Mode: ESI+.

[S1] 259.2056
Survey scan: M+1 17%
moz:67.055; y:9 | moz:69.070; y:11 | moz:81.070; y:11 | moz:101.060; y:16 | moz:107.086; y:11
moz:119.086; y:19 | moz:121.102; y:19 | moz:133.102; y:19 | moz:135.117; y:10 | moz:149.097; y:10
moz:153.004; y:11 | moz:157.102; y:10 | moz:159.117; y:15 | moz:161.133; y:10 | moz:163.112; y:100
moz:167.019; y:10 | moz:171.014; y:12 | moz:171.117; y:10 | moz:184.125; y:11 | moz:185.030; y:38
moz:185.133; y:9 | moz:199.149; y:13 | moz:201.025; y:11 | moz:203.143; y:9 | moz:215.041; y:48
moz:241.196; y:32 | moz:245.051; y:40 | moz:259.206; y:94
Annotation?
Ion formula C18H27O+; adduct and structure open. Eluted at 11.6 min. CE 35.
Peak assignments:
  m/z 67.055 C5H7+
  m/z 69.070 C5H9+
  m/z 81.070 C6H9+
  m/z 107.086 C8H11+
  m/z 119.086 C9H11+
  m/z 121.102 C9H13+
  m/z 133.102 C10H13+
  m/z 135.117 C10H15+
  m/z 149.097 C10H13O+
  m/z 157.102 C12H13+
  m/z 159.117 C12H15+
  m/z 161.133 C12H17+ (loss of C6H10O)
  m/z 163.112 C11H15O+ (loss of C7H12)
  m/z 171.117 C13H15+ (loss of C5H12O)
  m/z 184.125 C14H16+•
  m/z 185.133 C14H17+ (loss of C4H10O)
  m/z 199.149 C15H19+ (loss of C3H8O)
  m/z 203.143 C14H19O+ (loss of C4H8)
  m/z 241.196 C18H25+ (loss of H2O)
  m/z 259.206 C18H27O+ precursor

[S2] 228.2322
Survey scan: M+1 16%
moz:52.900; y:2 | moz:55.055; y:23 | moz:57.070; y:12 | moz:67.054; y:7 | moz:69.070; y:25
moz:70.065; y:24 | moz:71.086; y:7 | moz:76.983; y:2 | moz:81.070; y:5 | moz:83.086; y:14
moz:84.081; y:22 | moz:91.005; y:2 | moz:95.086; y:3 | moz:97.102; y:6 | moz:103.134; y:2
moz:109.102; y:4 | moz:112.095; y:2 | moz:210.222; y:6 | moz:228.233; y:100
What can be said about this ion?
Likely formula C14H29NO ([M+H]+, ion C14H30NO+). Eluted at 11.6 min. CE 35.
Peak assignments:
  m/z 55.055 C4H7+
  m/z 57.070 C4H9+
  m/z 67.054 C5H7+
  m/z 69.070 C5H9+
  m/z 70.065 C4H8N+
  m/z 71.086 C5H11+
  m/z 81.070 C6H9+
  m/z 83.086 C6H11+
  m/z 84.081 C5H10N+
  m/z 95.086 C7H11+
  m/z 97.102 C7H13+
  m/z 109.102 C8H13+
  m/z 210.222 C14H28N+ (loss of H2O)
  m/z 228.233 C14H30NO+ precursor

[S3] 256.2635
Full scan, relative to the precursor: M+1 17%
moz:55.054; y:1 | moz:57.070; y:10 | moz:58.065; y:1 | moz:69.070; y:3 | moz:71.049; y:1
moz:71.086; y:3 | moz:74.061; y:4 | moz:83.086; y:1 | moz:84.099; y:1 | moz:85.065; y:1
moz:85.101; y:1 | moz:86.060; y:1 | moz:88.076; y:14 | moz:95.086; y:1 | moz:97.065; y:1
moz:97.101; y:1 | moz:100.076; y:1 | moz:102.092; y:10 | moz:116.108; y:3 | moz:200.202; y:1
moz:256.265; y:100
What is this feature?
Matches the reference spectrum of Palmitamide. Formula C16H33NO, ion [M+H]+, structure CCCCCCCCCCCCCCCC(N)=O. In shorthand, FA 16:0 amide. Branching and double-bond position are not determined by this spectrum. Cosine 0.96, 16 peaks. Eluted at 11.4 min. CE 35.
Peak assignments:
  m/z 55.054 C4H7+
  m/z 57.070 C4H9+
  m/z 69.070 C5H9+
  m/z 71.049 C4H7O+
  m/z 71.086 C5H11+
  m/z 74.061 C3H8NO+
  m/z 83.086 C6H11+
  m/z 85.101 C6H13+
  m/z 86.060 C4H8NO+
  m/z 88.076 C4H10NO+
  m/z 95.086 C7H11+
  m/z 97.065 C6H9O+
  m/z 97.101 C7H13+
  m/z 100.076 C5H10NO+
  m/z 102.092 C5H12NO+
  m/z 116.108 C6H14NO+
  m/z 256.265 C16H34NO+ precursor

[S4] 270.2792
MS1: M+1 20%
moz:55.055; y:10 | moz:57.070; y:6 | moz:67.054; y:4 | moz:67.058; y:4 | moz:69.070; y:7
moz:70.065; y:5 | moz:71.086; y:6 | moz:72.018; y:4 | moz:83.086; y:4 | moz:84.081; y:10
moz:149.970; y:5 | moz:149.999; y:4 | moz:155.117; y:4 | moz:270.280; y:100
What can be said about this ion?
Ion formula C17H36NO+; adduct and structure open. Eluted at 11.8 min. CE 35.
Peak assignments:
  m/z 55.055 C4H7+
  m/z 57.070 C4H9+
  m/z 67.054 C5H7+
  m/z 69.070 C5H9+
  m/z 70.065 C4H8N+
  m/z 71.086 C5H11+
  m/z 83.086 C6H11+
  m/z 84.081 C5H10N+
  m/z 270.280 C17H36NO+ precursor

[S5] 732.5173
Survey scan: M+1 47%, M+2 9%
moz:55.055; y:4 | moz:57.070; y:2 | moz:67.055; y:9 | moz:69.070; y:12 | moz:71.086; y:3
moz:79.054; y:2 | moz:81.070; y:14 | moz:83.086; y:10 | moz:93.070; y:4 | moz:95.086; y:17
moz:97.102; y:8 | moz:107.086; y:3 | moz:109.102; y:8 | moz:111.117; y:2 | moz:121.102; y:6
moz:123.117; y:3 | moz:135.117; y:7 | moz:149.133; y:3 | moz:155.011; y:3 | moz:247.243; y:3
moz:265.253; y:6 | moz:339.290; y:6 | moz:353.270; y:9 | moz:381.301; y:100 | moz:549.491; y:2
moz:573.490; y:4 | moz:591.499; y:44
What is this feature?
Ion formula C39H75NO9P+; adduct and structure open. Likely class: Glycerophospholipids. Eluted at 11.4 min. CE 35.
Peak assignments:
  m/z 55.055 C4H7+
  m/z 67.055 C5H7+
  m/z 69.070 C5H9+
  m/z 81.070 C6H9+
  m/z 83.086 C6H11+
  m/z 95.086 C7H11+
  m/z 97.102 C7H13+
  m/z 109.102 C8H13+
  m/z 121.102 C9H13+
  m/z 135.117 C10H15+
  m/z 265.253 C18H33O+
  m/z 339.290 C21H39O3+
  m/z 353.270 C21H37O4+
  m/z 381.301 C23H41O4+
  m/z 573.490 C37H65O4+
  m/z 591.499 C37H67O5+

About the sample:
Organism or sample type: Vibrio cholerae
Mass spectrometer: Thermo Fusion Orbitrap
Material: bacterial cells
Strain: N16961 background
Method: rp pos
Sample: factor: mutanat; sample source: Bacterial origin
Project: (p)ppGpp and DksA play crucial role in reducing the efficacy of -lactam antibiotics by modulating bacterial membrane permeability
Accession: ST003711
